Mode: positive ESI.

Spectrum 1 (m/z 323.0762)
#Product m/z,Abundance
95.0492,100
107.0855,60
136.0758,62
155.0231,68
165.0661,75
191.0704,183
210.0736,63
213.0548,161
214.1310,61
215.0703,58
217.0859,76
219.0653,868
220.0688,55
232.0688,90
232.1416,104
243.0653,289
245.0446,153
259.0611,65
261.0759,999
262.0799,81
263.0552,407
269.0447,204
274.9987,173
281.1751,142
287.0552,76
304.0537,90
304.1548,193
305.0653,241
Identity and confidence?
C15H15O8+; most likely C15H14O8 as [M+H]+. No structure assigned. Retention time: 217 s.
Peak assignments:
- 95.0492 = C6H7O+
- 107.0855 = C8H11+
- 191.0704 = C11H11O3+ (C4H4O5 lost)
- 213.0548 = C13H9O3+ (C2H6O5 lost)
- 215.0703 = C13H11O3+ (C2H4O5 lost)
- 217.0859 = C13H13O3+ (C2H2O5 lost)
- 219.0653 = C12H11O4+ (C3H4O4 lost)
- 243.0653 = C14H11O4+ (CH4O4 lost)
- 245.0446 = C13H9O5+ (C2H6O3 lost)
- 259.0611 = C14H11O5+ (CH2O2 + H2O lost)
- 261.0759 = C14H13O5+ (CH2O3 lost)
- 263.0552 = C13H11O6+ (C2H4O2 lost)
- 269.0447 = C15H9O5+ (3 H2O lost)
- 287.0552 = C15H11O6+ (2 H2O lost)
- 305.0653 = C15H13O7+ (H2O lost)
Possible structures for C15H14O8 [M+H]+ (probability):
- COc1cc(O)c(C(=O)O)c(C2=CC(=O)OC2(C)CC(=O)O)c1: 0.32
- COc1cc(O)c2c(c1)C1(CC(=O)O)OC(=O)CC1(C)OC2=O: 0.08
- COc1cc(O)c2c(c1)C(=CC(=O)O)C(C)(CC(=O)O)OC2=O: 0.06
- not listed: 0.54

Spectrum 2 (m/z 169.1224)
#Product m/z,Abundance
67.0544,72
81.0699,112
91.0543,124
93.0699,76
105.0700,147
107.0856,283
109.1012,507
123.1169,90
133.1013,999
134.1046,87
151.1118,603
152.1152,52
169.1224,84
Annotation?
Composition C10H17O2+; not identified further. Class: Lactones. Retention time: 217 s.
Peak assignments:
- 67.0544 = C5H7+ (C5H10O2 lost)
- 81.0699 = C6H9+ (C4H8O2 lost)
- 91.0543 = C7H7+ (C3H10O2 lost)
- 93.0699 = C7H9+ (C3H8O2 lost)
- 105.0700 = C8H9+ (C2H8O2 lost)
- 107.0856 = C8H11+ (C2H6O2 lost)
- 109.1012 = C8H13+ (C2H4O2 lost)
- 123.1169 = C9H15+ (CH2O2 lost)
- 151.1118 = C10H15O+ (H2O lost)
- 169.1224 = C10H17O2+ precursor

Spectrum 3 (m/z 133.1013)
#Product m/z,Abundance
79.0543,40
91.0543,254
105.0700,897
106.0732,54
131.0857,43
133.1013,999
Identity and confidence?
Composition C10H13+; not identified further. Retention time: 217 s.
Peak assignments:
- 79.0543 = C6H7+ (C4H6 lost)
- 91.0543 = C7H7+ (C3H6 lost)
- 105.0700 = C8H9+ (C2H4 lost)

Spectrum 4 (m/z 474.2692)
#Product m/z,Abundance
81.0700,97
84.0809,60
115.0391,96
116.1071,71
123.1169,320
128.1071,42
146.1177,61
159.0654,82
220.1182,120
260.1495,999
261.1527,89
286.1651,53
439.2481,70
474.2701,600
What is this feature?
C23H40NO9+; most likely C23H39NO9 as [M+H]+. No structure assigned. Class: Carboxylic acids and derivatives. Retention time: 221 s.
Peak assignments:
- 81.0700 = C6H9+
- 84.0809 = C5H10N+
- 115.0391 = C5H7O3+
- 116.1071 = C6H14NO+
- 123.1169 = C9H15+
- 128.1071 = C7H14NO+
- 146.1177 = C7H16NO2+
- 159.0654 = C7H11O4+
- 220.1182 = C9H18NO5+
- 260.1495 = C12H22NO5+
- 286.1651 = C14H24NO5+ (C9H16O4 lost)
- 474.2701 = C23H40NO9+ precursor
Possible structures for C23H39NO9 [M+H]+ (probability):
- COC(=O)CCC(=O)OCCOCCN1C(C)(C)CC(OC(=O)CCC(=O)OC)CC1(C)C (in silico): 0.22
- not listed: 0.78

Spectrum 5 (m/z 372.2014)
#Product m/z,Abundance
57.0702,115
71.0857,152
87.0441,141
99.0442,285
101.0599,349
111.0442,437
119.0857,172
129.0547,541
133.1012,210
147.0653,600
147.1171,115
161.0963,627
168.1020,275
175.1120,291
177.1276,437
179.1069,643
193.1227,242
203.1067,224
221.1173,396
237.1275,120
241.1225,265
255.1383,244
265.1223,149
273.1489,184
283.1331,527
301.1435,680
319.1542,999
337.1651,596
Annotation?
Composition C18H30NO7+; not identified further. Retention time: 221 s.
Peak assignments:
- 57.0702 = C4H9+
- 71.0857 = C5H11+
- 87.0441 = C4H7O2+
- 99.0442 = C5H7O2+
- 101.0599 = C5H9O2+
- 111.0442 = C6H7O2+
- 119.0857 = C9H11+
- 129.0547 = C6H9O3+
- 147.0653 = C6H11O4+
- 161.0963 = C11H13O+
- 168.1020 = C9H14NO2+
- 175.1120 = C12H15O+ (C6H15NO6 lost)
- 177.1276 = C12H17O+ (C6H13NO6 lost)
- 179.1069 = C11H15O2+ (C7H15NO5 lost)
- 193.1227 = C12H17O2+ (C6H13NO5 lost)
- 203.1067 = C13H15O2+ (C5H15NO5 lost)
- 221.1173 = C13H17O3+ (C5H13NO4 lost)
- 237.1275 = C17H17O+ (CH13NO6 lost)
- 241.1225 = C16H17O2+ (C2H13NO5 lost)
- 255.1383 = C17H19O2+ (CH11NO5 lost)
- 273.1489 = C17H21O3+ (CH9NO4 lost)
- 283.1331 = C18H19O3+ (H11NO4 lost)
- 301.1435 = C18H21O4+ (H9NO3 lost)
- 319.1542 = C18H23O5+ (2 H2O + NH3 lost)
- 337.1651 = C18H25O6+ (H2O + NH3 lost)

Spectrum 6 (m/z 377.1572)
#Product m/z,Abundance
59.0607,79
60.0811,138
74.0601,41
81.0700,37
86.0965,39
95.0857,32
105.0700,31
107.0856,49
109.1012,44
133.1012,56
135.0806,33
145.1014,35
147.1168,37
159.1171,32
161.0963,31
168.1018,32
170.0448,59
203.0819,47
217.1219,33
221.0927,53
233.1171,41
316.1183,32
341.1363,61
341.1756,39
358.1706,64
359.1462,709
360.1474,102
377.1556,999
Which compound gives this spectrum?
C18H26NaO7+; most likely C18H26O7 as [M+Na]+. No structure assigned. Retention time: 222 s.
Peak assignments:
- 81.0700 = C6H9+
- 95.0857 = C7H11+
- 105.0700 = C8H9+
- 107.0856 = C8H11+
- 109.1012 = C8H13+
- 135.0806 = C9H11O+
- 145.1014 = C11H13+
- 159.1171 = C12H15+
- 161.0963 = C11H13O+
- 217.1219 = C14H17O2+ (C4H9NaO5 lost)
- 233.1171 = C14H17O3+ (C4H9NaO4 lost)
- 359.1462 = C18H24NaO6+ (H2O lost)
- 377.1556 = C18H26NaO7+ precursor

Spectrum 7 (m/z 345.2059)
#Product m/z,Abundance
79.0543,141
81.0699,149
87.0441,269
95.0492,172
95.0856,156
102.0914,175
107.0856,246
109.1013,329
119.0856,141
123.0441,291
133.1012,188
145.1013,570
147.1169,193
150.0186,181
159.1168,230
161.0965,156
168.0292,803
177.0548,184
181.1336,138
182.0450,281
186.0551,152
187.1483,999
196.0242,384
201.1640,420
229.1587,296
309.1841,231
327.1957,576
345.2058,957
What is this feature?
Composition C21H29O4+; not identified further. Retention time: 223 s.
Peak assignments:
- 79.0543 = C6H7+
- 81.0699 = C6H9+
- 87.0441 = C4H7O2+
- 95.0492 = C6H7O+
- 95.0856 = C7H11+
- 107.0856 = C8H11+
- 109.1013 = C8H13+
- 119.0856 = C9H11+
- 123.0441 = C7H7O2+
- 145.1013 = C11H13+
- 159.1168 = C12H15+ (C9H14O4 lost)
- 161.0965 = C11H13O+ (C10H16O3 lost)
- 177.0548 = C10H9O3+ (C11H20O lost)
- 187.1483 = C14H19+ (C7H10O4 lost)
- 201.1640 = C15H21+ (C6H8O4 lost)
- 229.1587 = C16H21O+ (C5H8O3 lost)
- 309.1841 = C21H25O2+ (2 H2O lost)
- 327.1957 = C21H27O3+ (H2O lost)
- 345.2058 = C21H29O4+ precursor

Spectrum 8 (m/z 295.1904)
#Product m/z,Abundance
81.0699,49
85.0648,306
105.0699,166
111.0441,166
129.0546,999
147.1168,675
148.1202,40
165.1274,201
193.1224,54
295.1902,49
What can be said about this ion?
C17H27O4+; most likely C17H26O4 as [M+H]+. No structure assigned. Retention time: 225 s.
Peak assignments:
- 81.0699 = C6H9+
- 85.0648 = C5H9O+
- 105.0699 = C8H9+ (C9H18O4 lost)
- 111.0441 = C6H7O2+ (C11H20O2 lost)
- 129.0546 = C6H9O3+ (C11H18O lost)
- 165.1274 = C11H17O+ (C6H10O3 lost)
- 193.1224 = C12H17O2+ (C5H10O2 lost)
- 295.1902 = C17H27O4+ precursor

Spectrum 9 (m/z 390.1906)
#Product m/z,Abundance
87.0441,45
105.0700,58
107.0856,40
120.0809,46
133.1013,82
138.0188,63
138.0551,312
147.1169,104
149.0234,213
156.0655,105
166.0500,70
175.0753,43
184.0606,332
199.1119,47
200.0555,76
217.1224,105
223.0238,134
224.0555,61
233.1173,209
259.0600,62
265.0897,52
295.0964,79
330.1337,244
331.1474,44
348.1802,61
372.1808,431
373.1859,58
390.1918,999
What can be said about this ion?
C21H28NO6+; most likely C21H27NO6 as [M+H]+. No structure assigned. Retention time: 226 s.
Peak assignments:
- 87.0441 = C4H7O2+
- 105.0700 = C8H9+
- 107.0856 = C8H11+
- 120.0809 = C8H10N+
- 138.0188 = C6H4NO3+
- 138.0551 = C7H8NO2+
- 149.0234 = C8H5O3+
- 156.0655 = C7H10NO3+
- 166.0500 = C8H8NO3+
- 175.0753 = C11H11O2+
- 184.0606 = C8H10NO4+
- 199.1119 = C14H15O+ (C7H13NO5 lost)
- 200.0555 = C8H10NO5+ (C13H18O lost)
- 217.1224 = C14H17O2+ (C7H11NO4 lost)
- 223.0238 = C10H7O6+ (C11H21N lost)
- 224.0555 = C10H10NO5+ (C11H18O lost)
- 233.1173 = C14H17O3+ (C7H11NO3 lost)
- 259.0600 = C14H11O5+ (C7H17NO lost)
- 295.0964 = C18H15O4+ (C3H13NO2 lost)
- 330.1337 = C18H20NO5+ (C3H8O lost)
- 348.1802 = C19H26NO5+ (C2H2O lost)
- 372.1808 = C21H26NO5+ (H2O lost)
- 390.1918 = C21H28NO6+ precursor

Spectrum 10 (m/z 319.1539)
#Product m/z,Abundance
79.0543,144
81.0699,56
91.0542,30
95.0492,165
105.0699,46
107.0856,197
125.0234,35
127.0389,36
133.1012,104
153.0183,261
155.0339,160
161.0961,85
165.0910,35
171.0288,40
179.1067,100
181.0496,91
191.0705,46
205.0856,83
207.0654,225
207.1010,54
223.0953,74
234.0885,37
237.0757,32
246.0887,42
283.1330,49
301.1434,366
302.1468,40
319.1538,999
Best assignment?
Composition C18H23O5+; not identified further. Retention time: 227 s.
Peak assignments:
- 79.0543 = C6H7+
- 81.0699 = C6H9+
- 91.0542 = C7H7+
- 95.0492 = C6H7O+
- 105.0699 = C8H9+
- 107.0856 = C8H11+
- 125.0234 = C6H5O3+ (C12H18O2 lost)
- 127.0389 = C6H7O3+ (C12H16O2 lost)
- 153.0183 = C7H5O4+ (C11H18O lost)
- 155.0339 = C7H7O4+ (C11H16O lost)
- 161.0961 = C11H13O+ (C7H10O4 lost)
- 165.0910 = C10H13O2+ (C8H10O3 lost)
- 171.0288 = C7H7O5+ (C11H16 lost)
- 179.1067 = C11H15O2+ (C7H8O3 lost)
- 181.0496 = C9H9O4+ (C9H14O lost)
- 191.0705 = C11H11O3+ (C7H12O2 lost)
- 205.0856 = C12H13O3+ (C6H10O2 lost)
- 207.0654 = C11H11O4+ (C7H12O lost)
- 207.1010 = C12H15O3+ (C6H8O2 lost)
- 234.0885 = C13H14O4+•
- 237.0757 = C12H13O5+ (C6H10 lost)
- 246.0887 = C14H14O4+•
- 283.1330 = C18H19O3+ (2 H2O lost)
- 301.1434 = C18H21O4+ (H2O lost)
- 319.1538 = C18H23O5+ precursor

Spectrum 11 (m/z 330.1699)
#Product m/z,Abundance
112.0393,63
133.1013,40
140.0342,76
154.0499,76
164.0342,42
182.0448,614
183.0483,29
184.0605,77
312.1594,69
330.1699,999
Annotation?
Composition C19H24NO4+; not identified further. Retention time: 227 s.
Peak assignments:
- 112.0393 = C5H6NO2+
- 140.0342 = C6H6NO3+ (C13H18O lost)
- 154.0499 = C7H8NO3+ (C12H16O lost)
- 164.0342 = C8H6NO3+ (C11H18O lost)
- 182.0448 = C8H8NO4+ (C11H16 lost)
- 184.0605 = C8H10NO4+ (C11H14 lost)
- 312.1594 = C19H22NO3+ (H2O lost)
- 330.1699 = C19H24NO4+ precursor

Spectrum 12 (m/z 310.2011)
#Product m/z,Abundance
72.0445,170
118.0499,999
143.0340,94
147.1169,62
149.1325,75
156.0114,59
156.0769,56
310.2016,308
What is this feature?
Composition C17H28NO4+; not identified further. Retention time: 227 s.
Peak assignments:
- 72.0445 = C3H6NO+
- 118.0499 = C4H8NO3+ (C13H20O lost)
- 143.0340 = C6H7O4+ (C11H21N lost)
- 149.1325 = C11H17+ (C6H11NO4 lost)
- 310.2016 = C17H28NO4+ precursor

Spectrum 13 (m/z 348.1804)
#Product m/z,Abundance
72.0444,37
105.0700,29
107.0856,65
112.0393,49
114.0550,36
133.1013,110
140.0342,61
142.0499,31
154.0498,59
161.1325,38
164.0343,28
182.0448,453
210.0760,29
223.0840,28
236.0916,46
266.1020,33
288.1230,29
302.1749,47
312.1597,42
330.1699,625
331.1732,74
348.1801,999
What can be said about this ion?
Composition C19H26NO5+; not identified further. Retention time: 227 s.
Peak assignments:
- 72.0444 = C3H6NO+
- 105.0700 = C8H9+
- 107.0856 = C8H11+
- 112.0393 = C5H6NO2+
- 114.0550 = C5H8NO2+
- 140.0342 = C6H6NO3+
- 142.0499 = C6H8NO3+
- 154.0498 = C7H8NO3+ (C12H18O2 lost)
- 161.1325 = C12H17+ (C7H9NO5 lost)
- 164.0343 = C8H6NO3+ (C11H20O2 lost)
- 182.0448 = C8H8NO4+ (C11H18O lost)
- 210.0760 = C10H12NO4+ (C9H14O lost)
- 236.0916 = C12H14NO4+ (C7H12O lost)
- 266.1020 = C13H16NO5+ (C6H10 lost)
- 288.1230 = C16H18NO4+ (C3H8O lost)
- 302.1749 = C18H24NO3+ (CH2O2 lost)
- 312.1597 = C19H22NO3+ (2 H2O lost)
- 330.1699 = C19H24NO4+ (H2O lost)
- 348.1801 = C19H26NO5+ precursor

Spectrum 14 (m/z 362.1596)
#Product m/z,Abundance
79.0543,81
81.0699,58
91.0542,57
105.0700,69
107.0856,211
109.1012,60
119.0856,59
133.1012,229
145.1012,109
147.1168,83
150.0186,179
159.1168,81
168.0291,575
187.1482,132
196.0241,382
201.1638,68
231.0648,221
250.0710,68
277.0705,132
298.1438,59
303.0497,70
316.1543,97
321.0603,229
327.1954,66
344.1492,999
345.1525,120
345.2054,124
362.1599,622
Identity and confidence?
C19H24NO6+; most likely C19H23NO6 as [M+H]+. No structure assigned. Retention time: 228 s.
Peak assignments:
- 79.0543 = C6H7+
- 81.0699 = C6H9+
- 91.0542 = C7H7+
- 105.0700 = C8H9+
- 107.0856 = C8H11+
- 109.1012 = C8H13+
- 119.0856 = C9H11+
- 145.1012 = C11H13+
- 150.0186 = C7H4NO3+
- 159.1168 = C12H15+
- 168.0291 = C7H6NO4+ (C12H18O2 lost)
- 187.1482 = C14H19+ (C5H5NO6 lost)
- 196.0241 = C8H6NO5+ (C11H18O lost)
- 201.1638 = C15H21+ (C4H3NO6 lost)
- 231.0648 = C13H11O4+ (C6H13NO2 lost)
- 250.0710 = C12H12NO5+ (C7H12O lost)
- 277.0705 = C14H13O6+ (C5H11N lost)
- 298.1438 = C18H20NO3+ (CH2O2 + H2O lost)
- 316.1543 = C18H22NO4+ (CH2O2 lost)
- 344.1492 = C19H22NO5+ (H2O lost)
- 362.1599 = C19H24NO6+ precursor

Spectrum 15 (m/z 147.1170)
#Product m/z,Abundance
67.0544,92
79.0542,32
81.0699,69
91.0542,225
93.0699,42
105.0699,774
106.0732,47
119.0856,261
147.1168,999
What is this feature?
Composition C11H15+; not identified further. Retention time: 228 s.
Peak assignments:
- 67.0544 = C5H7+ (C6H8 lost)
- 79.0542 = C6H7+ (C5H8 lost)
- 81.0699 = C6H9+ (C5H6 lost)
- 91.0542 = C7H7+ (C4H8 lost)
- 93.0699 = C7H9+ (C4H6 lost)
- 105.0699 = C8H9+ (C3H6 lost)
- 119.0856 = C9H11+ (C2H4 lost)

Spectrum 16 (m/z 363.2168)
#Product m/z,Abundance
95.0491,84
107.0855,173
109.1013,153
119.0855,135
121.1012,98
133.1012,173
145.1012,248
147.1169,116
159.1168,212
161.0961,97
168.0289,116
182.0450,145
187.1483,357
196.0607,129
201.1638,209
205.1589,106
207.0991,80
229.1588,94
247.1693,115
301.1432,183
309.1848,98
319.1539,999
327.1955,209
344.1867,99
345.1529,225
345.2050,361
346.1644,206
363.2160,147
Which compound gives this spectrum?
Composition C21H31O5+; not identified further. Retention time: 228 s.
Peak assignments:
- 95.0491 = C6H7O+
- 107.0855 = C8H11+
- 109.1013 = C8H13+
- 119.0855 = C9H11+
- 145.1012 = C11H13+
- 159.1168 = C12H15+
- 161.0961 = C11H13O+
- 187.1483 = C14H19+ (C7H12O5 lost)
- 201.1638 = C15H21+ (C6H10O5 lost)
- 205.1589 = C14H21O+ (C7H10O4 lost)
- 229.1588 = C16H21O+ (C5H10O4 lost)
- 247.1693 = C16H23O2+ (C5H8O3 lost)
- 301.1432 = C18H21O4+ (C3H10O lost)
- 309.1848 = C21H25O2+ (3 H2O lost)
- 319.1539 = C18H23O5+ (C3H8 lost)
- 327.1955 = C21H27O3+ (2 H2O lost)
- 345.2050 = C21H29O4+ (H2O lost)
- 363.2160 = C21H31O5+ precursor

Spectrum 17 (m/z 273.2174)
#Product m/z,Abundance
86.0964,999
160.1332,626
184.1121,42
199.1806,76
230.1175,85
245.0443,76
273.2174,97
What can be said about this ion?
C14H29N2O3+; most likely C14H28N2O3 as [M+H]+. No structure assigned. Retention time: 231 s.
Peak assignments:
- 86.0964 = C5H12N+ (C9H17NO3 lost)
- 160.1332 = C8H18NO2+ (C6H11NO lost)
- 199.1806 = C11H23N2O+ (C3H6O2 lost)
- 273.2174 = C14H29N2O3+ precursor

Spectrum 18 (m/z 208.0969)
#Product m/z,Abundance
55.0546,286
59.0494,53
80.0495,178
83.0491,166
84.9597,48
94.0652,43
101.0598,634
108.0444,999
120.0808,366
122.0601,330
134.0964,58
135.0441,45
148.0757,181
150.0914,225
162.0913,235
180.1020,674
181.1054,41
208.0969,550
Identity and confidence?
Composition C11H14NO3+; not identified further. Retention time: 233 s.
Peak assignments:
- 55.0546 = C4H7+ (C7H7NO3 lost)
- 59.0494 = C3H7O+ (C8H7NO2 lost)
- 80.0495 = C5H6N+ (C6H8O3 lost)
- 83.0491 = C5H7O+ (C6H7NO2 lost)
- 94.0652 = C6H8N+ (C5H6O3 lost)
- 101.0598 = C5H9O2+ (C6H5NO lost)
- 108.0444 = C6H6NO+ (C5H8O2 lost)
- 120.0808 = C8H10N+ (C3H4O3 lost)
- 122.0601 = C7H8NO+ (C4H6O2 lost)
- 134.0964 = C9H12N+ (C2H2O3 lost)
- 135.0441 = C8H7O2+ (C3H7NO lost)
- 148.0757 = C9H10NO+ (C2H4O2 lost)
- 150.0914 = C9H12NO+ (C2H2O2 lost)
- 162.0913 = C10H12NO+ (CH2O2 lost)
- 180.1020 = C10H14NO2+ (CO lost)
- 208.0969 = C11H14NO3+ precursor
Possible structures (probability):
- 5-[2-formyl-5-(hydroxymethyl)pyrrol-1-yl]pentanoic acid, O=Cc1ccc(CO)n1CCCCC(=O)O as [M+H-H2O]+ (in silico): 0.06
- CC(C)C1C(=O)OCc2ccc(C=O)n21 as [M+H]+: 0.06
- CC(CC(=O)O)Cn1c(C=O)ccc1CO as [M+H-H2O]+ (in silico): 0.03
- not listed: 0.85

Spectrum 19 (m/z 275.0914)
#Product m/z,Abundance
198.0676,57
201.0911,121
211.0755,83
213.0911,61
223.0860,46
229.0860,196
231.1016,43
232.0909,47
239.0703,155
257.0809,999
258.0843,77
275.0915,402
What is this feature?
C15H15O5+; most likely C15H14O5 as [M+H]+. No structure assigned. Class: Benzopyrans. Retention time: 234 s.
Peak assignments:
- 201.0911 = C13H13O2+ (C2H2O3 lost)
- 211.0755 = C14H11O2+ (CH2O2 + H2O lost)
- 213.0911 = C14H13O2+ (CH2O3 lost)
- 229.0860 = C14H13O3+ (CH2O2 lost)
- 231.1016 = C14H15O3+ (CO2 lost)
- 239.0703 = C15H11O3+ (2 H2O lost)
- 257.0809 = C15H13O4+ (H2O lost)
- 275.0915 = C15H15O5+ precursor
Possible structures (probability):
- Altenuene, COc1cc(O)c2c(c1)C1=CC(O)C(O)CC1(C)OC2=O as [M+H-H2O]+: 0.06
- (R)Semivioxanthin, COc1cc(O)c2c(O)c3c(cc2c1)CC(C)OC3=O as [M+H]+: 0.05
- COc1cc(O)c2c(c1)C1=CC(=O)CCC1(C)OC2=O as [M+H]+ (in silico): 0.03
- not listed: 0.86

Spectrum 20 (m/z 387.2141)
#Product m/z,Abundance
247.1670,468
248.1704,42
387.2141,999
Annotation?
C21H32NaO5+; most likely C21H32O5 as [M+Na]+. No structure assigned. Retention time: 234 s.
Peak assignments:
- 247.1670 = C14H24NaO2+ (C7H8O3 lost)
- 387.2141 = C21H32NaO5+ precursor
Possible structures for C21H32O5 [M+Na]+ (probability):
- Talarolutin B, CC1CC(=O)C2=C(O1)OC1(C)CCC3C(C)(C)C(O)CC(O)C3(C)C1C2: 0.22
- Tricycloalternarene 6a, CC(CCC(O)C(C)(C)O)C1=CCC2(C)OC3=C(CC12)C(=O)CCC3O: 0.11
- Tricycloalternarene E, CC(CO)CCCC(C)C1=CCC2(C)OC3=C(CC12O)C(=O)C(O)CC3: 0.11
- Tricycloalternarene 6b, CC(CCC(O)C(C)(C)O)C1=CCC2(C)OC3=C(CC12)C(=O)C(O)CC3: 0.08
- not listed: 0.48

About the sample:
Organism or sample type: Alternaria
Acquired on: Q Exactive
Run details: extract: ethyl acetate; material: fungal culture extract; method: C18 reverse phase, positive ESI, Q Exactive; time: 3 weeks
Study: Chemical and Genetic Fungal Diversity
Tags: LCMS, ALTERNARIA
